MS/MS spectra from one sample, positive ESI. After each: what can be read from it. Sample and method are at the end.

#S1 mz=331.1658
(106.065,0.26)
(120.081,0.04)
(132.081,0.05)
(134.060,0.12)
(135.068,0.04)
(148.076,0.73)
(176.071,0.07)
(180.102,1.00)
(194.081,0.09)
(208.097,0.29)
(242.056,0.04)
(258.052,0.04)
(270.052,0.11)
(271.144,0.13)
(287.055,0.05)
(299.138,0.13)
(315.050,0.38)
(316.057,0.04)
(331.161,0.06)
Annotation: Ion formula C18H23N2O4+; adduct and structure open. Estimated probability 1.00. Observed at 5.1 min.
Peaks:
  106.065 = C7H8N+
  120.081 = C8H10N+
  132.081 = C9H10N+
  134.060 = C8H8NO+
  148.076 = C9H10NO+
  176.071 = C10H10NO2+
  180.102 = C10H14NO2+
  194.081 = C10H12NO3+
  208.097 = C11H14NO3+
  271.144 = C16H19N2O2+ (C2H4O2 lost)
  299.138 = C17H19N2O3+ (CH4O lost)

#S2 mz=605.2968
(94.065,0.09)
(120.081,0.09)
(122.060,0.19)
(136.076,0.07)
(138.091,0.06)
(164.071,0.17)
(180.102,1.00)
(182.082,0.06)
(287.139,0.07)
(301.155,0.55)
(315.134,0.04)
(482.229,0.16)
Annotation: Ion C33H41N4O7+, likely [M+H]+ of C33H40N4O7; structure open. Estimated probability 0.91. Observed at 5.2 min.
Peaks:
  94.065 = C6H8N+
  120.081 = C8H10N+
  122.060 = C7H8NO+
  136.076 = C8H10NO+
  138.091 = C8H12NO+
  164.071 = C9H10NO2+
  180.102 = C10H14NO2+
  182.082 = C9H12NO3+
  287.139 = C16H19N2O3+
  301.155 = C17H21N2O3+
  315.134 = C17H19N2O4+
  482.229 = C26H32N3O6+

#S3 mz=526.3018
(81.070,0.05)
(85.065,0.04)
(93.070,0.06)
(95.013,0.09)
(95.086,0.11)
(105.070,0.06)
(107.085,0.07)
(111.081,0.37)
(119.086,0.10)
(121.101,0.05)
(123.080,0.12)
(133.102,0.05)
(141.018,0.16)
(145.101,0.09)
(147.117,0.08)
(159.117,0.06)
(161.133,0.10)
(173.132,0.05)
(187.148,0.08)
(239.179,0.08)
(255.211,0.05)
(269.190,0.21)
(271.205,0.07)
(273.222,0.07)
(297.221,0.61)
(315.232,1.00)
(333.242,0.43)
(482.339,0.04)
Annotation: Ion C27H44NO9+, likely [M+NH4]+ of C27H40O9; structure open. Estimated probability 0.91. Observed at 5.2 min.
Peaks:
  81.070 = C6H9+
  85.065 = C5H9O+
  93.070 = C7H9+
  95.013 = C5H3O2+
  95.086 = C7H11+
  105.070 = C8H9+
  107.085 = C8H11+
  111.081 = C7H11O+
  119.086 = C9H11+
  121.101 = C9H13+
  123.080 = C8H11O+
  133.102 = C10H13+
  141.018 = C6H5O4+
  145.101 = C11H13+
  147.117 = C11H15+
  159.117 = C12H15+
  161.133 = C12H17+
  173.132 = C13H17+
  187.148 = C14H19+
  239.179 = C18H23+
  255.211 = C19H27+
  269.190 = C19H25O+
  271.205 = C19H27O+
  273.222 = C19H29O+
  297.221 = C21H29O+
  315.232 = C21H31O2+
  333.242 = C21H33O3+

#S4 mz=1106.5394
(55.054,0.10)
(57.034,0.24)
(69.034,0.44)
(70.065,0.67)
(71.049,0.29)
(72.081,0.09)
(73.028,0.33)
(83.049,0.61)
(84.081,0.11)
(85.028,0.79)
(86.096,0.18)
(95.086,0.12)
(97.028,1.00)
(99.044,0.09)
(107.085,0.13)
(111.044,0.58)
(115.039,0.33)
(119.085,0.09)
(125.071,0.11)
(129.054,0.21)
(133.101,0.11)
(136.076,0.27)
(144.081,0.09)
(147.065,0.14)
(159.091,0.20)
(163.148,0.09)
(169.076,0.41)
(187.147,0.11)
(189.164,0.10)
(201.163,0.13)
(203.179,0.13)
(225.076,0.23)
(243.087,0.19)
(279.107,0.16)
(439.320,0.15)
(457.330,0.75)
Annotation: Ion formula C52H84NO24+; adduct and structure open. Estimated probability 1.00. Observed at 5.2 min.
Peaks:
  55.054 = C4H7+
  57.034 = C3H5O+
  69.034 = C4H5O+
  71.049 = C4H7O+
  73.028 = C3H5O2+
  83.049 = C5H7O+
  85.028 = C4H5O2+
  95.086 = C7H11+
  97.028 = C5H5O2+
  99.044 = C5H7O2+
  107.085 = C8H11+
  111.044 = C6H7O2+
  115.039 = C5H7O3+
  119.085 = C9H11+
  129.054 = C6H9O3+
  133.101 = C10H13+
  147.065 = C6H11O4+
  163.148 = C12H19+
  187.147 = C14H19+
  189.164 = C14H21+
  201.163 = C15H21+
  203.179 = C15H23+
  225.076 = C11H13O5+
  243.087 = C11H15O6+
  279.107 = C11H19O8+
  439.320 = C29H43O3+
  457.330 = C29H45O4+

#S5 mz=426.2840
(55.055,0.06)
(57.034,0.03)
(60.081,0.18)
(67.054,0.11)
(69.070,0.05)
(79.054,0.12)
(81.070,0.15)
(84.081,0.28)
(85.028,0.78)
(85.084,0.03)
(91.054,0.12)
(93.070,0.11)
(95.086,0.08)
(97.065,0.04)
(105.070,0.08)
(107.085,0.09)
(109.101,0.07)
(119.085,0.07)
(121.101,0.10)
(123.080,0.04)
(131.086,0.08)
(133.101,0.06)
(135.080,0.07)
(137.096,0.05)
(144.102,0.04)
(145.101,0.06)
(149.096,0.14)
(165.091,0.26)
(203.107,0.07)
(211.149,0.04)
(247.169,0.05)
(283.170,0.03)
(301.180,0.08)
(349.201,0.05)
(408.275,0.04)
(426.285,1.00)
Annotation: Lipid: CAR 16:3;O2 (C23H39NO6, [M+H]+). Observed at 5.3 min.
Peaks:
  55.055 = C4H7+
  57.034 = C3H5O+
  60.081 = C3H10N+
  67.054 = C5H7+
  69.070 = C5H9+
  79.054 = C6H7+
  81.070 = C6H9+
  84.081 = C5H10N+
  85.028 = C4H5O2+
  91.054 = C7H7+
  93.070 = C7H9+
  95.086 = C7H11+
  97.065 = C6H9O+
  105.070 = C8H9+
  107.085 = C8H11+
  109.101 = C8H13+
  119.085 = C9H11+
  121.101 = C9H13+
  123.080 = C8H11O+
  131.086 = C10H11+
  133.101 = C10H13+
  135.080 = C9H11O+
  137.096 = C9H13O+
  144.102 = C7H14NO2+
  145.101 = C11H13+
  149.096 = C10H13O+
  165.091 = C10H13O2+
  203.107 = C13H15O2+
  211.149 = C16H19+
  247.169 = C16H23O2+
  349.201 = C20H29O5+ (C3H11NO lost)
  408.275 = C23H38NO5+ (H2O lost)
  426.285 = precursor

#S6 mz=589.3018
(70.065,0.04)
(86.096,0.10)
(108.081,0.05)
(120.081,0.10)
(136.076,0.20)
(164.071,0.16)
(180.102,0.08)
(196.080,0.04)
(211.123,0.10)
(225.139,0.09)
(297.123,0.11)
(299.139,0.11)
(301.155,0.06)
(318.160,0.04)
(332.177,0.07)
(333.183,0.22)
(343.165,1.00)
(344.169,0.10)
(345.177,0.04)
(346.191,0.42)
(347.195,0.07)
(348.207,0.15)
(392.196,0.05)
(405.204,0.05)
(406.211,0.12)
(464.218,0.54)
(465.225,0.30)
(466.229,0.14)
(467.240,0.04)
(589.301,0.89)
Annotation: Ion C33H41N4O6+, likely [M+H]+ of C33H40N4O6; structure open. Class: Tetrapyrroles and derivatives. Estimated probability 0.91. Observed at 5.3 min.
Candidates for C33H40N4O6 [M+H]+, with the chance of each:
  CC=C1C(=Cc2[nH]c(C=C3N=C(CC4NC(=O)C(CC)=C4C)C(C)=C3CCC(=O)O)c(CCC(=O)O)c2C)NC(=O)C1C (in silico), p=0.12
  other, p=0.88
Peaks:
  70.065 = C4H8N+
  86.096 = C5H12N+
  108.081 = C7H10N+
  120.081 = C8H10N+
  136.076 = C8H10NO+
  164.071 = C9H10NO2+
  180.102 = C10H14NO2+
  211.123 = C14H15N2+
  225.139 = C15H17N2+
  297.123 = C17H17N2O3+
  299.139 = C17H19N2O3+
  301.155 = C17H21N2O3+
  318.160 = C20H20N3O+
  332.177 = C21H22N3O+
  333.183 = C21H23N3O+•
  343.165 = C19H23N2O4+
  345.177 = C14H25N4O6+
  346.191 = C22H24N3O+
  348.207 = C22H26N3O+
  392.196 = C23H26N3O3+
  406.211 = C24H28N3O3+
  464.218 = C26H30N3O5+
  465.225 = C26H31N3O5+•
  589.301 = precursor

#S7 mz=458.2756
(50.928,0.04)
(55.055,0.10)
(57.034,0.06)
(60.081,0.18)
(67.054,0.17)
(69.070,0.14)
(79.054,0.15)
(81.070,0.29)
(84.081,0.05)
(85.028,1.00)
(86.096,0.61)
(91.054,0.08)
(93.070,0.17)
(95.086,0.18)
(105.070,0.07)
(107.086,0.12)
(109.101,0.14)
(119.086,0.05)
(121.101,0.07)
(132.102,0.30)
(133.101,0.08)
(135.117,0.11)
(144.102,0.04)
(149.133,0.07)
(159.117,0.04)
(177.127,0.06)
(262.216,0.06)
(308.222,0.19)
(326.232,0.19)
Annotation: Ion formula C23H40NO8+; adduct and structure open. Class: Carboxylic acids and derivatives. Estimated probability 0.98. Observed at 5.3 min.
Peaks:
  55.055 = C4H7+
  57.034 = C3H5O+
  60.081 = C3H10N+
  67.054 = C5H7+
  69.070 = C5H9+
  79.054 = C6H7+
  81.070 = C6H9+
  84.081 = C5H10N+
  85.028 = C4H5O2+
  86.096 = C5H12N+
  91.054 = C7H7+
  93.070 = C7H9+
  95.086 = C7H11+
  105.070 = C8H9+
  107.086 = C8H11+
  109.101 = C8H13+
  119.086 = C9H11+
  121.101 = C9H13+
  132.102 = C6H14NO2+
  133.101 = C10H13+
  135.117 = C10H15+
  144.102 = C7H14NO2+
  149.133 = C11H17+
  159.117 = C12H15+
  177.127 = C12H17O+
  262.216 = C17H28NO+
  308.222 = C18H30NO3+
  326.232 = C18H32NO4+

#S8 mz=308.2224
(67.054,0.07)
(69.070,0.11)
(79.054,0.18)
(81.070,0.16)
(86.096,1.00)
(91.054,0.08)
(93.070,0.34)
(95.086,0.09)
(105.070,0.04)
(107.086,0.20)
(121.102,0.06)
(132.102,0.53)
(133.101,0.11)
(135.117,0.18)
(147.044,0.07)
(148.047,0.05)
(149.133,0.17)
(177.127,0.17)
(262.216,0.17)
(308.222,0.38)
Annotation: Ion formula C18H30NO3+; adduct and structure open. Estimated probability 1.00. Co-elutes with S7, which gives this ion as a fragment: possibly formed in the source. Observed at 5.3 min.
Peaks:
  67.054 = C5H7+
  69.070 = C5H9+
  79.054 = C6H7+
  81.070 = C6H9+
  86.096 = C5H12N+
  91.054 = C7H7+
  93.070 = C7H9+
  95.086 = C7H11+
  105.070 = C8H9+
  107.086 = C8H11+
  121.102 = C9H13+
  132.102 = C6H14NO2+
  133.101 = C10H13+
  135.117 = C10H15+
  147.044 = C9H7O2+
  149.133 = C11H17+
  177.127 = C12H17O+
  262.216 = C17H28NO+ (CH2O2 lost)
  308.222 = precursor

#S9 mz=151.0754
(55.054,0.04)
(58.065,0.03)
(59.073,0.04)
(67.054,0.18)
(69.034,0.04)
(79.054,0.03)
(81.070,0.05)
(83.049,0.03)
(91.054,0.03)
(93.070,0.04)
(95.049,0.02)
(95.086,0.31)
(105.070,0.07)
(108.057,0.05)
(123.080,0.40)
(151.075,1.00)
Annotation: Ion formula C9H11O2+; adduct and structure open. Estimated probability 1.00. Observed at 5.3 min.
Peaks:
  55.054 = C4H7+ (C5H4O2 lost)
  67.054 = C5H7+ (C4H4O2 lost)
  69.034 = C4H5O+ (C5H6O lost)
  79.054 = C6H7+ (C3H4O2 lost)
  81.070 = C6H9+ (C3H2O2 lost)
  83.049 = C5H7O+ (C4H4O lost)
  91.054 = C7H7+ (C2H4O2 lost)
  93.070 = C7H9+ (C2H2O2 lost)
  95.049 = C6H7O+ (C3H4O lost)
  95.086 = C7H11+ (C2O2 lost)
  105.070 = C8H9+ (CH2O2 lost)
  108.057 = C7H8O+•
  123.080 = C8H11O+ (CO lost)
  151.075 = precursor

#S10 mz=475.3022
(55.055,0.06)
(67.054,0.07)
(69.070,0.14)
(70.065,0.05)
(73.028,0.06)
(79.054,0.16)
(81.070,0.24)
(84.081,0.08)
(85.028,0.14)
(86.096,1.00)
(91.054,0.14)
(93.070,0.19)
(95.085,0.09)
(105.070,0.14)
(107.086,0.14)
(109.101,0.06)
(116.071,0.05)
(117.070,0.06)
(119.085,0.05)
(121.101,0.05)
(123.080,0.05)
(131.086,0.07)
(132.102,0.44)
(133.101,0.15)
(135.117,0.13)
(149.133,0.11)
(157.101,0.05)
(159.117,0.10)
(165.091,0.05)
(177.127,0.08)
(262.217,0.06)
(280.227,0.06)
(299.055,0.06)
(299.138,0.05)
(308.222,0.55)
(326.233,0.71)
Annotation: Ion C23H43N2O8+, likely [M+NH4]+ of C23H39NO8; structure open. Estimated probability 0.91. Observed at 5.3 min.
Candidates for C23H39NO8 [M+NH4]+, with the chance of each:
  CCC=CCC1C(CC(=O)NC(C(=O)O)C(C)CC)CCC1OC1OCC(O)C(O)C1O (in silico), p=0.10
  other, p=0.90
Peaks:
  55.055 = C4H7+
  67.054 = C5H7+
  69.070 = C5H9+
  70.065 = C4H8N+
  73.028 = C3H5O2+
  79.054 = C6H7+
  81.070 = C6H9+
  84.081 = C5H10N+
  85.028 = C4H5O2+
  86.096 = C5H12N+
  91.054 = C7H7+
  93.070 = C7H9+
  95.085 = C7H11+
  105.070 = C8H9+
  107.086 = C8H11+
  109.101 = C8H13+
  116.071 = C5H10NO2+
  117.070 = C9H9+
  119.085 = C9H11+
  121.101 = C9H13+
  123.080 = C8H11O+
  131.086 = C10H11+
  132.102 = C6H14NO2+
  133.101 = C10H13+
  135.117 = C10H15+
  149.133 = C11H17+
  157.101 = C12H13+
  159.117 = C12H15+
  165.091 = C10H13O2+
  177.127 = C12H17O+
  262.217 = C17H28NO+
  280.227 = C17H30NO2+
  308.222 = C18H30NO3+
  326.233 = C18H32NO4+

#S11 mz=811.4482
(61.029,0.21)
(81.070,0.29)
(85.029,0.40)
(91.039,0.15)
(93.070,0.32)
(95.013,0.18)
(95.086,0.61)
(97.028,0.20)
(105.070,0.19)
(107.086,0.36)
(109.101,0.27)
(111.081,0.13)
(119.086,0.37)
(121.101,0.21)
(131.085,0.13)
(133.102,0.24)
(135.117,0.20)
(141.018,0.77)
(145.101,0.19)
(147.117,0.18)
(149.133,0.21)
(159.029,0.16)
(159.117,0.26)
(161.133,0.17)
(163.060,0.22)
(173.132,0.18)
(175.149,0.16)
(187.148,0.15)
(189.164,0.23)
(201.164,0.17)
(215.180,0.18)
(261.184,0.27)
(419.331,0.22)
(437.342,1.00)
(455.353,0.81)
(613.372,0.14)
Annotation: Spinasaponin B, CC1(C)CCC2(C(=O)O)CCC3(C)C(=CCC4C5(C)CCC(OC6OC(C(=O)O)C(O)C(OC7OC(CO)C(O)C(O)C7O)C6O)C(C)(CO)C5CCC43C)C2C1 or a close isomer (C42H66O15, [M+H]+). Estimated probability 0.92. Observed at 5.4 min.
Peaks:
  61.029 = C2H5O2+
  81.070 = C6H9+
  85.029 = C4H5O2+
  91.039 = C3H7O3+
  93.070 = C7H9+
  95.013 = C5H3O2+
  95.086 = C7H11+
  97.028 = C5H5O2+
  105.070 = C8H9+
  107.086 = C8H11+
  109.101 = C8H13+
  111.081 = C7H11O+
  119.086 = C9H11+
  121.101 = C9H13+
  131.085 = C10H11+
  133.102 = C10H13+
  135.117 = C10H15+
  141.018 = C6H5O4+
  145.101 = C11H13+
  147.117 = C11H15+
  149.133 = C11H17+
  159.029 = C6H7O5+
  159.117 = C12H15+
  161.133 = C12H17+
  163.060 = C6H11O5+
  173.132 = C13H17+
  175.149 = C13H19+
  187.148 = C14H19+
  189.164 = C14H21+
  201.164 = C15H21+
  215.180 = C16H23+
  419.331 = C30H43O+
  437.342 = C30H45O2+
  455.353 = C30H47O3+
  613.372 = C36H53O8+

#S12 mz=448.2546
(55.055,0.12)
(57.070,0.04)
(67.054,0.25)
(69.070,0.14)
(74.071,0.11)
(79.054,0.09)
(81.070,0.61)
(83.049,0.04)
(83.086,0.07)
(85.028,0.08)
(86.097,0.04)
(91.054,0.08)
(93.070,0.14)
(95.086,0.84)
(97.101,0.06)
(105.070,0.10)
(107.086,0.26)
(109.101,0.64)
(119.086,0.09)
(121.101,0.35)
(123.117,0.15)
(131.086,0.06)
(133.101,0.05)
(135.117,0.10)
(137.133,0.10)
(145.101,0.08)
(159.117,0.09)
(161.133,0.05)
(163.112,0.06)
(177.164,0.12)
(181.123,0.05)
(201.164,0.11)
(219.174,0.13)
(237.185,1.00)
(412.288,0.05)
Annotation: Ion C21H38NO9+, likely [M+NH4]+ of C21H34O9; structure open. Estimated probability 0.97. Observed at 5.4 min.
Peaks:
  55.055 = C4H7+
  57.070 = C4H9+
  67.054 = C5H7+
  69.070 = C5H9+
  79.054 = C6H7+
  81.070 = C6H9+
  83.049 = C5H7O+
  83.086 = C6H11+
  85.028 = C4H5O2+
  91.054 = C7H7+
  93.070 = C7H9+
  95.086 = C7H11+
  97.101 = C7H13+
  105.070 = C8H9+
  107.086 = C8H11+
  109.101 = C8H13+
  119.086 = C9H11+
  121.101 = C9H13+
  123.117 = C9H15+
  131.086 = C10H11+
  133.101 = C10H13+
  135.117 = C10H15+
  137.133 = C10H17+
  145.101 = C11H13+
  159.117 = C12H15+
  161.133 = C12H17+
  163.112 = C11H15O+
  177.164 = C13H21+
  181.123 = C11H17O2+
  201.164 = C15H21+
  219.174 = C15H23O+
  237.185 = C15H25O2+

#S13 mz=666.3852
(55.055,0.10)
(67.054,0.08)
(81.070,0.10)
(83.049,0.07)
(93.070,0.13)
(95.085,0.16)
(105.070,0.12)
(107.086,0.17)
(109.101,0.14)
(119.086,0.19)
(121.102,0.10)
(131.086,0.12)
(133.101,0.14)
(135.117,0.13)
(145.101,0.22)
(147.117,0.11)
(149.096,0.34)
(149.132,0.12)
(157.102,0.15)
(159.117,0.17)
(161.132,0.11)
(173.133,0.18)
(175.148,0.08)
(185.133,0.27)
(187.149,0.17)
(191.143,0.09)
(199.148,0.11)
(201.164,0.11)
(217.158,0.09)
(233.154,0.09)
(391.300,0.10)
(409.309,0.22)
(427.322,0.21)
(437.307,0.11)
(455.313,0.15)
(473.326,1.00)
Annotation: Ion C35H56NO11+, likely [M+NH4]+ of C35H52O11; structure open. Estimated probability 0.96. Observed at 5.4 min.
Peaks:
  55.055 = C4H7+
  67.054 = C5H7+
  81.070 = C6H9+
  83.049 = C5H7O+
  93.070 = C7H9+
  95.085 = C7H11+
  105.070 = C8H9+
  107.086 = C8H11+
  109.101 = C8H13+
  119.086 = C9H11+
  121.102 = C9H13+
  131.086 = C10H11+
  133.101 = C10H13+
  135.117 = C10H15+
  145.101 = C11H13+
  147.117 = C11H15+
  149.096 = C10H13O+
  149.132 = C11H17+
  157.102 = C12H13+
  159.117 = C12H15+
  161.132 = C12H17+
  173.133 = C13H17+
  175.148 = C13H19+
  185.133 = C14H17+
  187.149 = C14H19+
  191.143 = C13H19O+
  199.148 = C15H19+
  201.164 = C15H21+
  217.158 = C15H21O+
  233.154 = C15H21O2+
  391.300 = C28H39O+
  409.309 = C28H41O2+
  427.322 = C28H43O3+
  437.307 = C32H39N+•
  473.326 = C29H45O5+

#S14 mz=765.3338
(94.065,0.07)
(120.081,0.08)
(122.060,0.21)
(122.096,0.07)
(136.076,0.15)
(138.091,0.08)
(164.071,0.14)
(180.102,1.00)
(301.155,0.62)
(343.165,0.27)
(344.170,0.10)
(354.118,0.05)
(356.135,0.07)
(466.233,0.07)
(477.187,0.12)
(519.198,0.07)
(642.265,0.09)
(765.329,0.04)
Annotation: Ion C39H49N4O12+, likely [M+H]+ of C39H48N4O12; structure open. Estimated probability 0.94. Observed at 5.4 min.
Peaks:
  94.065 = C6H8N+
  120.081 = C8H10N+
  122.060 = C7H8NO+
  122.096 = C8H12N+
  136.076 = C8H10NO+
  138.091 = C8H12NO+
  164.071 = C9H10NO2+
  180.102 = C10H14NO2+
  301.155 = C17H21N2O3+
  343.165 = C19H23N2O4+
  354.118 = C16H20NO8+
  356.135 = C16H22NO8+
  466.233 = C26H32N3O5+
  477.187 = C23H29N2O9+
  519.198 = C25H31N2O10+
  642.265 = C32H40N3O11+
  765.329 = precursor

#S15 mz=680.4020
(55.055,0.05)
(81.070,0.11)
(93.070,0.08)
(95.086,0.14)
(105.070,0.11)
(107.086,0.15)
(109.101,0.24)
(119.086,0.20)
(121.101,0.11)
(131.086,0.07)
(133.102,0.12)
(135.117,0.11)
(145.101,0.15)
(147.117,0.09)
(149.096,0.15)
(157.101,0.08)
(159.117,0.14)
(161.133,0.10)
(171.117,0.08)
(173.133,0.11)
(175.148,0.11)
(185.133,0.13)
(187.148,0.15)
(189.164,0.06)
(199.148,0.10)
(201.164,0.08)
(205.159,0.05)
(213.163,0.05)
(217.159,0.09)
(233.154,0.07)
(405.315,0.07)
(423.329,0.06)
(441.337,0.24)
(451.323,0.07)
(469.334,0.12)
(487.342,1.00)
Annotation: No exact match. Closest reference: 3-(Hexopyranosyloxy)-2,6,23-trihydroxyolean-12-en-28-oic acid, CC1(C)CCC2(C(=O)O)CCC3(C)C(=CCC4C5(C)CC(O)C(OC6OC(CO)C(O)C(O)C6O)C(C)(CO)C5C(O)CC43C)C2C1 ([M+NH4]+ 684.4317), shifted by -4.0313 (-H4). Likely C36H54O11, observed as [M+NH4]+. Suggests four fewer hydrogens (two more double bonds or rings). The formula is firmer than the structure. Observed at 5.5 min.
Peaks:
  81.070 = C6H9+
  93.070 = C7H9+
  95.086 = C7H11+
  105.070 = C8H9+
  107.086 = C8H11+
  109.101 = C8H13+
  119.086 = C9H11+
  121.101 = C9H13+
  131.086 = C10H11+
  133.102 = C10H13+
  135.117 = C10H15+
  145.101 = C11H13+
  147.117 = C11H15+
  157.101 = C12H13+
  159.117 = C12H15+
  161.133 = C12H17+
  171.117 = C13H15+
  173.133 = C13H17+
  175.148 = C13H19+
  185.133 = C14H17+
  187.148 = C14H19+
  189.164 = C14H21+
  199.148 = C15H19+
  201.164 = C15H21+
  217.159 = C15H21O+
  405.315 = C29H41O+
  441.337 = C29H45O3+
  451.323 = C30H43O3+
  469.334 = C33H43NO+•
  487.342 = C30H47O5+

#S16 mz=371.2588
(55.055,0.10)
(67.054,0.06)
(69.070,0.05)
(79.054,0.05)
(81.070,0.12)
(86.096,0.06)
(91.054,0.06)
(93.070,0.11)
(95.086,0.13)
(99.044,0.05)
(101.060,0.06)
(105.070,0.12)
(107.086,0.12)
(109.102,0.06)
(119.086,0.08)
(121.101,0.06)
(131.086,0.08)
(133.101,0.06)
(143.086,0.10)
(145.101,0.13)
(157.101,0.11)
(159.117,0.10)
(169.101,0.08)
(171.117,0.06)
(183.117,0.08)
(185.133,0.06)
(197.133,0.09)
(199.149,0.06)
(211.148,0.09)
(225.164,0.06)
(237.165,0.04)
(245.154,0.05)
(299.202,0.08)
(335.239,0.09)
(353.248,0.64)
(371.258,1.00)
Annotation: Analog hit: ChenoDeoxyCholic acid | CC(CCC(=O)O)C1CCC2C3C(O)CC4CC(O)CCC4(C)C3CCC12C | [M+H-H2O]+ | delta -4.0313 | -H4. Ion formula C24H35O3+. The scaffold is a hypothesis. Observed at 5.5 min.
Peaks:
  55.055 = C4H7+
  67.054 = C5H7+
  69.070 = C5H9+
  79.054 = C6H7+
  81.070 = C6H9+
  91.054 = C7H7+
  93.070 = C7H9+
  95.086 = C7H11+
  99.044 = C5H7O2+
  101.060 = C5H9O2+
  105.070 = C8H9+
  107.086 = C8H11+
  109.102 = C8H13+
  119.086 = C9H11+
  121.101 = C9H13+
  131.086 = C10H11+
  133.101 = C10H13+
  143.086 = C11H11+
  145.101 = C11H13+
  157.101 = C12H13+
  159.117 = C12H15+
  169.101 = C13H13+
  171.117 = C13H15+
  185.133 = C14H17+
  197.133 = C15H17+
  211.148 = C16H19+
  225.164 = C17H21+
  353.248 = C24H33O2+ (H2O lost)
  371.258 = precursor

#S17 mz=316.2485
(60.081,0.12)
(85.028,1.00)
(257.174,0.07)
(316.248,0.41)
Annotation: CAR 10:0, C17H33NO4, [M+H]+ (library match). Observed at 5.5 min.
Peaks:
  60.081 = C3H10N+
  85.028 = C4H5O2+
  257.174 = C14H25O4+ (C3H9N lost)
  316.248 = precursor

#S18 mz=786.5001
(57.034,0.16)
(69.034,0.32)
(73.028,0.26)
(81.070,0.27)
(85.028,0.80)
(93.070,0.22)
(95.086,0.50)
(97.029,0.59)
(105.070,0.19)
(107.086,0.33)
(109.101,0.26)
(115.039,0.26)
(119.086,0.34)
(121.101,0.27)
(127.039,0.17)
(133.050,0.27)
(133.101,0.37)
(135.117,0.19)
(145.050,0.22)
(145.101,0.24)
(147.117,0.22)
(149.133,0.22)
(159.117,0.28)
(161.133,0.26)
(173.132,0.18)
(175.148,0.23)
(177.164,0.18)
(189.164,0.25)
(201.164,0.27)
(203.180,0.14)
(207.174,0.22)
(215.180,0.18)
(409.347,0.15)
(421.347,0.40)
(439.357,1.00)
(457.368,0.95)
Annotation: Ion C41H72NO13+, likely [M+NH4]+ of C41H68O13; structure open. Estimated probability 0.97. Observed at 5.6 min.
Peaks:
  57.034 = C3H5O+
  69.034 = C4H5O+
  73.028 = C3H5O2+
  81.070 = C6H9+
  85.028 = C4H5O2+
  93.070 = C7H9+
  95.086 = C7H11+
  97.029 = C5H5O2+
  105.070 = C8H9+
  107.086 = C8H11+
  109.101 = C8H13+
  115.039 = C5H7O3+
  119.086 = C9H11+
  121.101 = C9H13+
  127.039 = C6H7O3+
  133.050 = C5H9O4+
  133.101 = C10H13+
  135.117 = C10H15+
  145.050 = C6H9O4+
  145.101 = C11H13+
  147.117 = C11H15+
  149.133 = C11H17+
  159.117 = C12H15+
  161.133 = C12H17+
  173.132 = C13H17+
  175.148 = C13H19+
  177.164 = C13H21+
  189.164 = C14H21+
  201.164 = C15H21+
  203.180 = C15H23+
  207.174 = C14H23O+
  215.180 = C16H23+
  409.347 = C29H45O+
  421.347 = C30H45O+
  439.357 = C30H47O2+
  457.368 = C30H49O3+

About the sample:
Organism or sample type: Mus musculus
MS platform: Q Exactive
Method: Q Exactive
Material: feces
Strain: C57BL/6J
Study: Hyperglycemic Gut Antibiotic Resilience
